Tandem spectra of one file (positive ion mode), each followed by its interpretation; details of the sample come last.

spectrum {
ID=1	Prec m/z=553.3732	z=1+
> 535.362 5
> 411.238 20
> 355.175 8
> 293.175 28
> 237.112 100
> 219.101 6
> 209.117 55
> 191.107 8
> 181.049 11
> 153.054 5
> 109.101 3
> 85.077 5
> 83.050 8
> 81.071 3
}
Tentative composition C31H53O8+. (p = 0.67). RT = 670 s.
Peaks:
83.050 C5H7O+
153.054 C8H9O3+
181.049 C9H9O4+
191.107 C12H15O2+
209.117 C12H17O3+
219.101 C13H15O3+
237.112 C13H17O4+
293.175 C17H25O4+
411.238 C22H35O7+

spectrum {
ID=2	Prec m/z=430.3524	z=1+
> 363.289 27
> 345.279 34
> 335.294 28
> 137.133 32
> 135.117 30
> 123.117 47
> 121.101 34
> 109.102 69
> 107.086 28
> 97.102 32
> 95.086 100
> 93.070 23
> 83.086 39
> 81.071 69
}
C24H48NO5+; most likely C24H44O5 as [M+NH4]+. No structure assigned. (p = 0.99). RT = 659 s.
Peaks:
81.071 C6H9+
83.086 C6H11+
93.070 C7H9+
95.086 C7H11+
97.102 C7H13+
107.086 C8H11+
109.102 C8H13+
123.117 C9H15+
135.117 C10H15+
137.133 C10H17+
335.294 C22H39O2+
345.279 C23H37O2+
363.289 C23H39O3+

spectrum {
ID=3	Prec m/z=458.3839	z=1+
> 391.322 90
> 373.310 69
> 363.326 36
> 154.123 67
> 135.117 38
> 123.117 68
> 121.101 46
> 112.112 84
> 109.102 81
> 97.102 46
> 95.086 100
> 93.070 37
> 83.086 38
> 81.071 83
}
Composition C26H52NO5+; not identified further. (p = 0.99). RT = 669 s.
Peaks:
81.071 C6H9+
83.086 C6H11+
93.070 C7H9+
95.086 C7H11+
97.102 C7H13+
109.102 C8H13+
123.117 C9H15+
135.117 C10H15+
154.123 C9H16NO+
363.326 C24H43O2+
373.310 C25H41O2+
391.322 C25H43O3+

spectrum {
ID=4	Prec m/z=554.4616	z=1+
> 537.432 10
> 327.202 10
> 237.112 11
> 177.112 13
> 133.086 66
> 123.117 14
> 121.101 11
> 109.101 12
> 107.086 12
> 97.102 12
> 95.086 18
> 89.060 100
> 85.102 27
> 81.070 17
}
C29H64NO8+; most likely C29H60O8 as [M+NH4]+. No structure assigned. (p = 0.94). RT = 693 s.
Structure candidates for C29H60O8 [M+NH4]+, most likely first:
CCCCCCCCCCCCCCCOCCOCCOCCOCCOCCOCCOCCO 0.41
CC(C)CCCC(C)CCCC(C)CCOCCOCCOCCOCCOCCOCCOCCO 0.04
not listed 0.55
Peaks:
81.070 C6H9+
85.102 C6H13+
95.086 C7H11+
97.102 C7H13+
107.086 C8H11+
109.101 C8H13+
123.117 C9H15+
327.202 C14H31O8+

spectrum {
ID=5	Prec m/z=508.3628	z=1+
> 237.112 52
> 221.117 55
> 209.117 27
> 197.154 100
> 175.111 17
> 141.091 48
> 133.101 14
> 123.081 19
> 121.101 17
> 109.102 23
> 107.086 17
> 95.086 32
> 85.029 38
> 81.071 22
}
Tentative composition C29H50NO6+. (p = 0.63). RT = 659 s.
Peaks:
81.071 C6H9+
85.029 C4H5O2+
95.086 C7H11+
107.086 C8H11+
109.102 C8H13+
141.091 C8H13O2+
175.111 C12H15O+
197.154 C12H21O2+
209.117 C12H17O3+
221.117 C13H17O3+
237.112 C13H17O4+

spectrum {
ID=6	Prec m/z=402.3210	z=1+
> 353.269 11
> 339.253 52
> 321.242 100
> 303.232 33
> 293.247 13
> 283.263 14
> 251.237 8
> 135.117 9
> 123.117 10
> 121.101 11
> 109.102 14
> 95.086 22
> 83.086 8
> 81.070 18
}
C22H44NO5+; most likely C22H40O5 as [M+NH4]+. No structure assigned. (p = 0.96). RT = 663 s.
Peaks:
81.070 C6H9+
83.086 C6H11+
95.086 C7H11+
109.102 C8H13+
123.117 C9H15+
135.117 C10H15+
251.237 C17H31O+
283.263 C18H35O2+
293.247 C19H33O2+
303.232 C20H31O2+
321.242 C20H33O3+
339.253 C20H35O4+
353.269 C21H37O4+

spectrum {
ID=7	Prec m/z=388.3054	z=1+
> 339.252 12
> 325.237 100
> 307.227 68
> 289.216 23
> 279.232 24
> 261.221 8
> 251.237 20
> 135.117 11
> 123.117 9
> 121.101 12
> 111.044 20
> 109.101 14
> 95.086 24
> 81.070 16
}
C21H42NO5+; most likely C21H38O5 as [M+NH4]+. No structure assigned. (p = 0.98). RT = 659 s.
Peaks:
81.070 C6H9+
95.086 C7H11+
109.101 C8H13+
111.044 C6H7O2+
123.117 C9H15+
135.117 C10H15+
251.237 C17H31O+
261.221 C18H29O+
279.232 C18H31O2+
307.227 C19H31O3+
325.237 C19H33O4+

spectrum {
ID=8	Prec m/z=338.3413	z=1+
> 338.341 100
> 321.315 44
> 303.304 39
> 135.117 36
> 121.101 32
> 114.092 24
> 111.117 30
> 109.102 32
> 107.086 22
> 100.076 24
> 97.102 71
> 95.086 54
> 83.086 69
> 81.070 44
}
Composition C22H44NO+; not identified further. (p = 1.00). RT = 689 s.
Peaks:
81.070 C6H9+
83.086 C6H11+
95.086 C7H11+
97.102 C7H13+
100.076 C5H10NO+
107.086 C8H11+
109.102 C8H13+
111.117 C8H15+
114.092 C6H12NO+
135.117 C10H15+
303.304 C22H39+
338.341 C22H44NO+ precursor

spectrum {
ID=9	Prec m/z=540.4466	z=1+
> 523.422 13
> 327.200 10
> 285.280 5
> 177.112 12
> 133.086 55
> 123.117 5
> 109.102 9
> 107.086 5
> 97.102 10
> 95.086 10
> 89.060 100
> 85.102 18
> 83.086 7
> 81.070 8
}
C28H62NO8+; most likely C28H58O8 as [M+NH4]+. No structure assigned. (p = 0.94). RT = 678 s.
Structure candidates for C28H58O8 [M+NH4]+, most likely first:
CCCCCCCCCCCCCCOCCOCCOCCOCCOCCOCCOCCO 0.52
not listed 0.48
Peaks:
81.070 C6H9+
83.086 C6H11+
85.102 C6H13+
95.086 C7H11+
97.102 C7H13+
107.086 C8H11+
109.102 C8H13+
123.117 C9H15+
285.280 C18H37O2+
523.422 C28H59O8+

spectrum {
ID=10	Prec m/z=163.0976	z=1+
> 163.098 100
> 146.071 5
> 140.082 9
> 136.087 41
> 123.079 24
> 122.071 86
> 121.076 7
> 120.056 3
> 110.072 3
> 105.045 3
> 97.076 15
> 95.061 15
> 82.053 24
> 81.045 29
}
Composition C8H11N4+; not identified further. (p = 1.00). RT = 695 s.
Peaks:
81.045 C4H5N2+
95.061 C5H7N2+
97.076 C5H9N2+
121.076 C7H9N2+
122.071 C6H8N3+
136.087 C7H10N3+
146.071 C8H8N3+
163.098 C8H11N4+ precursor

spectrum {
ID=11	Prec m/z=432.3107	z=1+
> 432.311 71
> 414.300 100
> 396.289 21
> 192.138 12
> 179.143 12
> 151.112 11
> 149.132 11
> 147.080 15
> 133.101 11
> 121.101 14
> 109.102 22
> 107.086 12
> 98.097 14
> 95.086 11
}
Composition C26H42NO4+; not identified further. (p = 1.00). RT = 669 s.
Peaks:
95.086 C7H11+
98.097 C6H12N+
107.086 C8H11+
109.102 C8H13+
147.080 C10H11O+
149.132 C11H17+
151.112 C10H15O+
179.143 C12H19O+
192.138 C12H18NO+
396.289 C26H38NO2+
414.300 C26H40NO3+
432.311 C26H42NO4+ precursor

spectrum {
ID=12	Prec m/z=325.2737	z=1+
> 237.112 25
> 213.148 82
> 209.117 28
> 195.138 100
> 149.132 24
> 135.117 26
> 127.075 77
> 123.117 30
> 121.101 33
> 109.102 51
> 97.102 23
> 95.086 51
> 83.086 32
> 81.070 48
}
Tentative composition C20H37O3+. (p = 0.90). RT = 672 s.
Peaks:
81.070 C6H9+
83.086 C6H11+
95.086 C7H11+
97.102 C7H13+
109.102 C8H13+
123.117 C9H15+
127.075 C7H11O2+
135.117 C10H15+
149.132 C11H17+
195.138 C12H19O2+
213.148 C12H21O3+

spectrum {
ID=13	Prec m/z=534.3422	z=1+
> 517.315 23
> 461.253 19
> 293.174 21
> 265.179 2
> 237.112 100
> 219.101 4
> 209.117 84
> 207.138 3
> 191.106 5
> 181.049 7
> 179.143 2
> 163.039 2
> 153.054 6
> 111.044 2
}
C30H48NO7+; most likely C30H44O7 as [M+NH4]+. No structure assigned. (p = 0.93). RT = 662 s.
Peaks:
153.054 C8H9O3+
181.049 C9H9O4+
191.106 C12H15O2+
209.117 C12H17O3+
237.112 C13H17O4+

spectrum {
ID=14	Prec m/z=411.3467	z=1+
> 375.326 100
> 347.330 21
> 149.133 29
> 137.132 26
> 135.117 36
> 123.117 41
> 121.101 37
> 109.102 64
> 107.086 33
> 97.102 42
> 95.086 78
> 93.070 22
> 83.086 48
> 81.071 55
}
Composition C25H47O4+; not identified further. (p = 0.97). RT = 668 s.
Peaks:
81.071 C6H9+
83.086 C6H11+
93.070 C7H9+
95.086 C7H11+
97.102 C7H13+
107.086 C8H11+
109.102 C8H13+
123.117 C9H15+
135.117 C10H15+
137.132 C10H17+
149.133 C11H17+
375.326 C25H43O2+

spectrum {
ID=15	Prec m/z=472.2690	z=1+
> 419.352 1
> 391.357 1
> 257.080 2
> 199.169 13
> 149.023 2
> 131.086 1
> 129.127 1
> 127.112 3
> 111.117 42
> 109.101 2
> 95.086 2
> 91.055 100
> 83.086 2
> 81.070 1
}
Composition C27H38NO6+; not identified further. (p = 1.00). RT = 658 s.
Peaks:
91.055 C7H7+
111.117 C8H15+
199.169 C12H23O2+

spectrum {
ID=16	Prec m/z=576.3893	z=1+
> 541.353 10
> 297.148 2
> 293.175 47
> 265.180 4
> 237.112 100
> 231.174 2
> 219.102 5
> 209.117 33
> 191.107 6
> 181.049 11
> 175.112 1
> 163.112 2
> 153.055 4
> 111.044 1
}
Tentative composition C33H54NO7+. (p = 0.80). RT = 665 s.
Peaks:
181.049 C9H9O4+
191.107 C12H15O2+
209.117 C12H17O3+
219.102 C13H15O3+
237.112 C13H17O4+
265.180 C16H25O3+
293.175 C17H25O4+
541.353 C33H49O6+

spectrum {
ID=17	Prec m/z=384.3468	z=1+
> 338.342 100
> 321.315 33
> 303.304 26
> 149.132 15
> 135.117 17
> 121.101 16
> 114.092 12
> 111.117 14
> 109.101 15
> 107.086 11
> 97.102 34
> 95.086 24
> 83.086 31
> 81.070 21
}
C23H46NO3+; most likely C23H45NO3 as [M+H]+. No structure assigned. (p = 0.98). RT = 689 s.
Structure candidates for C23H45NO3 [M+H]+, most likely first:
23-amino-23-oxotricosanoic acid, NC(=O)CCCCCCCCCCCCCCCCCCCCCC(=O)O 0.14
not listed 0.86
Peaks:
81.070 C6H9+
83.086 C6H11+
95.086 C7H11+
97.102 C7H13+
107.086 C8H11+
109.101 C8H13+
111.117 C8H15+
114.092 C6H12NO+
135.117 C10H15+
149.132 C11H17+
303.304 C22H39+
321.315 C22H41O+
338.342 C22H44NO+

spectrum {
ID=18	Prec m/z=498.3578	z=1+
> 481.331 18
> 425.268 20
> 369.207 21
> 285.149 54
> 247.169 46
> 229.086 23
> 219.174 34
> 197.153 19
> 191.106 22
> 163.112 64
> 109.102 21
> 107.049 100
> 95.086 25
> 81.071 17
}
C31H48NO4+; most likely C31H44O4 as [M+NH4]+. No structure assigned. (p = 0.97). RT = 687 s.
Peaks:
81.071 C6H9+
95.086 C7H11+
107.049 C7H7O+
109.102 C8H13+
163.112 C11H15O+
191.106 C12H15O2+
197.153 C12H21O2+
219.174 C15H23O+
229.086 C14H13O3+
247.169 C16H23O2+
285.149 C18H21O3+
369.207 C23H29O4+
425.268 C27H37O4+
481.331 C31H45O4+

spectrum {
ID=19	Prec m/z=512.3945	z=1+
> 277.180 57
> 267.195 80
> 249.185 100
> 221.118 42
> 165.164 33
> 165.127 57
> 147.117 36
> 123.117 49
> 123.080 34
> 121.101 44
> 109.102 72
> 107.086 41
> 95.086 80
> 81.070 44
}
C29H54NO6+; most likely C29H50O6 as [M+NH4]+. No structure assigned. (p = 0.96). RT = 673 s.
Peaks:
81.070 C6H9+
95.086 C7H11+
107.086 C8H11+
109.102 C8H13+
123.117 C9H15+
147.117 C11H15+
165.127 C11H17O+
165.164 C12H21+
221.118 C13H17O3+
249.185 C16H25O2+
267.195 C16H27O3+
277.180 C17H25O3+

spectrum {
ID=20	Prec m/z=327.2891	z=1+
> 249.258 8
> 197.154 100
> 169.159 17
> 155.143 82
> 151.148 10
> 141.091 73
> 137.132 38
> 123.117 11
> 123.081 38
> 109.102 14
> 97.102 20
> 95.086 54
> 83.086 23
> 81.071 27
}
Tentative composition C20H39O3+. (p = 0.89). RT = 677 s.
Peaks:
81.071 C6H9+
83.086 C6H11+
95.086 C7H11+
97.102 C7H13+
109.102 C8H13+
123.117 C9H15+
137.132 C10H17+
141.091 C8H13O2+
151.148 C11H19+
155.143 C10H19O+
169.159 C11H21O+
197.154 C12H21O2+
249.258 C18H33+

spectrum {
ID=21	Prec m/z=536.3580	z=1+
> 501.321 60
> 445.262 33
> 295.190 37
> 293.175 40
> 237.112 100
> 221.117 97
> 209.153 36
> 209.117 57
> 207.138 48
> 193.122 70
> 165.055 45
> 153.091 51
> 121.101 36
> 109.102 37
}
C30H50NO7+; most likely C30H46O7 as [M+NH4]+. No structure assigned. (p = 0.95). RT = 656 s.
Peaks:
109.102 C8H13+
153.091 C9H13O2+
165.055 C9H9O3+
193.122 C12H17O2+
207.138 C13H19O2+
209.117 C12H17O3+
209.153 C13H21O2+
221.117 C13H17O3+
237.112 C13H17O4+
293.175 C17H25O4+
295.190 C17H27O4+
501.321 C30H45O6+

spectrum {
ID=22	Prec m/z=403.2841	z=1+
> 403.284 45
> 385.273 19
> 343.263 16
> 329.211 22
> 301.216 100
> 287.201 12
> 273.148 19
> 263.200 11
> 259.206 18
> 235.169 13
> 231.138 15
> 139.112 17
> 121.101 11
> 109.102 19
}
Composition C25H39O4+; not identified further. (p = 0.94). RT = 691 s.
Peaks:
109.102 C8H13+
139.112 C9H15O+
231.138 C15H19O2+
235.169 C15H23O2+
259.206 C18H27O+
263.200 C17H27O2+
273.148 C17H21O3+
287.201 C19H27O2+
301.216 C20H29O2+
329.211 C21H29O3+
343.263 C23H35O2+
403.284 C25H39O4+ precursor

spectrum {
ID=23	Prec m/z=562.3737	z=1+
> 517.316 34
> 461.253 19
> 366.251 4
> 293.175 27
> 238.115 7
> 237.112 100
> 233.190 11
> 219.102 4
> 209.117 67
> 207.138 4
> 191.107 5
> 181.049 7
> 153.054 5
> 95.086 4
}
Unknown. RT = 663 s

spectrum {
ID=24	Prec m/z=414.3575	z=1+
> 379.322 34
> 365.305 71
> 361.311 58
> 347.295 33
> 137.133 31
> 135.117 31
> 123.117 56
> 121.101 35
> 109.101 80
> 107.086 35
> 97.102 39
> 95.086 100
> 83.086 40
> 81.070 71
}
C24H48NO4+; most likely C24H44O4 as [M+NH4]+. No structure assigned. (p = 0.96). RT = 670 s.
Peaks:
81.070 C6H9+
83.086 C6H11+
95.086 C7H11+
97.102 C7H13+
107.086 C8H11+
109.101 C8H13+
123.117 C9H15+
135.117 C10H15+
137.133 C10H17+
347.295 C23H39O2+
361.311 C24H41O2+
365.305 C23H41O3+
379.322 C24H43O3+

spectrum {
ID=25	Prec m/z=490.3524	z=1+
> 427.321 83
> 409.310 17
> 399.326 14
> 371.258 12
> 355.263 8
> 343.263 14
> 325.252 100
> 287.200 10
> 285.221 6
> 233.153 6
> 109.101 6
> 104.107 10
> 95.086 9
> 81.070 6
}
Composition C29H48NO5+; not identified further. (p = 0.93). RT = 656 s.
Peaks:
81.070 C6H9+
95.086 C7H11+
104.107 C5H14NO+
109.101 C8H13+
233.153 C15H21O2+
285.221 C20H29O+
287.200 C19H27O2+
325.252 C23H33O+
343.263 C23H35O2+
355.263 C24H35O2+
371.258 C24H35O3+
399.326 C27H43O2+
409.310 C28H41O2+
427.321 C28H43O3+

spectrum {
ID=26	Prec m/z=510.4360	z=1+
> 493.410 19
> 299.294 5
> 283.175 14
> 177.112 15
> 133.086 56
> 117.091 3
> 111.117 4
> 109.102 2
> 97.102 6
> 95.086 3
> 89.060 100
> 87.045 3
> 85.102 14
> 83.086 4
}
C27H60NO7+; most likely C27H56O7 as [M+NH4]+. No structure assigned. (p = 0.98). RT = 692 s.
Structure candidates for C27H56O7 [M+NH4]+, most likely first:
CCCCCCCCCCCCCCCOCCOCCOCCOCCOCCOCCO 0.50
not listed 0.50
Peaks:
85.102 C6H13+
97.102 C7H13+
111.117 C8H15+
283.175 C12H27O7+
493.410 C27H57O7+

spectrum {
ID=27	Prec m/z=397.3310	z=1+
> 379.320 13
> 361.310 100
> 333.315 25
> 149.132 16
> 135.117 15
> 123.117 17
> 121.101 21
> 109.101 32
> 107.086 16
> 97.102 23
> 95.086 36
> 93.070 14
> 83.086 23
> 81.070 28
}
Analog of FA 20:2; mass difference +88.0524, +C4H8O2. That gives C24H44O4 ([M+H]+). Treat the relationship as a lead only. RT = 664 s.
Peaks:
81.070 C6H9+
83.086 C6H11+
93.070 C7H9+
95.086 C7H11+
97.102 C7H13+
107.086 C8H11+
109.101 C8H13+
123.117 C9H15+
135.117 C10H15+
149.132 C11H17+
361.310 C24H41O2+
379.320 C24H43O3+

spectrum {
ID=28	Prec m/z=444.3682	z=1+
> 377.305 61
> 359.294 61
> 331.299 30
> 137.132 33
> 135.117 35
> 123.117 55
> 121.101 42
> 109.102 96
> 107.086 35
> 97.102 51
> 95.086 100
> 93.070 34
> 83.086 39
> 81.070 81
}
C25H50NO5+; most likely C25H46O5 as [M+NH4]+. No structure assigned. (p = 0.98). RT = 665 s.
Peaks:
81.070 C6H9+
83.086 C6H11+
93.070 C7H9+
95.086 C7H11+
97.102 C7H13+
107.086 C8H11+
109.102 C8H13+
123.117 C9H15+
135.117 C10H15+
137.132 C10H17+
331.299 C23H39O+
359.294 C24H39O2+
377.305 C24H41O3+

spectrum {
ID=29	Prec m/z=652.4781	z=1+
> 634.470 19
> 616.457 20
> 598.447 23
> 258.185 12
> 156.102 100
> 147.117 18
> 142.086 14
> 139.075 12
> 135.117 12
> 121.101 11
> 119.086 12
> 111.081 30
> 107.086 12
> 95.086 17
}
Composition C37H66NO8+; not identified further. (p = 0.97). RT = 687 s.
Peaks:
95.086 C7H11+
107.086 C8H11+
111.081 C7H11O+
119.086 C9H11+
135.117 C10H15+
139.075 C8H11O2+
142.086 C7H12NO2+
147.117 C11H15+
156.102 C8H14NO2+
258.185 C17H24NO+
598.447 C37H60NO5+
616.457 C37H62NO6+
634.470 C37H64NO7+

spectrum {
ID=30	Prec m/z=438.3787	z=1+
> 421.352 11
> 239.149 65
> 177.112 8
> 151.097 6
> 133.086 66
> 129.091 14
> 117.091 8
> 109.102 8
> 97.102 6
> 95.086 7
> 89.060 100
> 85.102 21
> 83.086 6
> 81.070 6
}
C23H52NO6+; most likely C23H48O6 as [M+NH4]+. No structure assigned. (p = 0.95). RT = 661 s.
Structure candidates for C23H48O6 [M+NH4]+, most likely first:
2-[2-[2-[2-(2-tridecoxyethoxy)ethoxy]ethoxy]ethoxy]ethanol, CCCCCCCCCCCCCOCCOCCOCCOCCOCCO 0.30
not listed 0.70
Peaks:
81.070 C6H9+
83.086 C6H11+
85.102 C6H13+
95.086 C7H11+
97.102 C7H13+
109.102 C8H13+
117.091 C6H13O2+
129.091 C7H13O2+
151.097 C6H15O4+
239.149 C10H23O6+
421.352 C23H49O6+

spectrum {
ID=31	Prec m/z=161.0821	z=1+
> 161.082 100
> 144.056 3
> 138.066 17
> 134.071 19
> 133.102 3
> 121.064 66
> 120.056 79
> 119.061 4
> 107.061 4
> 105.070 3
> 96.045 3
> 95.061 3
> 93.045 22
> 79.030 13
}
Composition C8H9N4+; not identified further. (p = 1.00). RT = 692 s.
Peaks:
79.030 C4H3N2+
93.045 C5H5N2+
95.061 C5H7N2+
107.061 C6H7N2+
119.061 C7H7N2+
120.056 C6H6N3+
121.064 C6H7N3+•
134.071 C7H8N3+
161.082 C8H9N4+ precursor

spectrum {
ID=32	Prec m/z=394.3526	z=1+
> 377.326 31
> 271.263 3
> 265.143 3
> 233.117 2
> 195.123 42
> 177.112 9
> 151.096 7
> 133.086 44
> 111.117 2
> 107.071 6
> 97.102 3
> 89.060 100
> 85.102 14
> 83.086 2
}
C21H48NO5+; most likely C21H44O5 as [M+NH4]+. No structure assigned. (p = 0.95). RT = 666 s.
Structure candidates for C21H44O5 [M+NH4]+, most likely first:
2-[2-[2-(2-tridecoxyethoxy)ethoxy]ethoxy]ethanol, CCCCCCCCCCCCCOCCOCCOCCOCCO 0.13
2-[2-[2-(2-tridecan-7-yloxyethoxy)ethoxy]ethoxy]ethanol, CCCCCCC(CCCCCC)OCCOCCOCCOCCO 0.06
CCCCCCCCCCCC(C)OCCOCCOCCOCCO (in silico) 0.04
not listed 0.77
Peaks:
85.102 C6H13+
107.071 C4H11O3+
151.096 C6H15O4+
195.123 C8H19O5+
377.326 C21H45O5+

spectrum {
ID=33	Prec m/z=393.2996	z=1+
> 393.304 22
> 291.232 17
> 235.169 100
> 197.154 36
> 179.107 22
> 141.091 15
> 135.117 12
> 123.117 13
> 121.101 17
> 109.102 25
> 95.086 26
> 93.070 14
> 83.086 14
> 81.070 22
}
Tentative composition C24H41O4+. (p = 0.90). RT = 693 s.
Peaks:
81.070 C6H9+
83.086 C6H11+
93.070 C7H9+
95.086 C7H11+
109.102 C8H13+
123.117 C9H15+
135.117 C10H15+
141.091 C8H13O2+
179.107 C11H15O2+
197.154 C12H21O2+
235.169 C15H23O2+
291.232 C19H31O2+
393.304 C24H41O4+ precursor

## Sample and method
Source given for the study: environmental samples
Mass spectrometer: Q Exactive
Material: seawater extracted on PPL resin
Time: 20 h
Dose: 10 ng
Treatment: xenobiotic mix spike
Setting: coastal seawater pier
Storage ph: 7
Study: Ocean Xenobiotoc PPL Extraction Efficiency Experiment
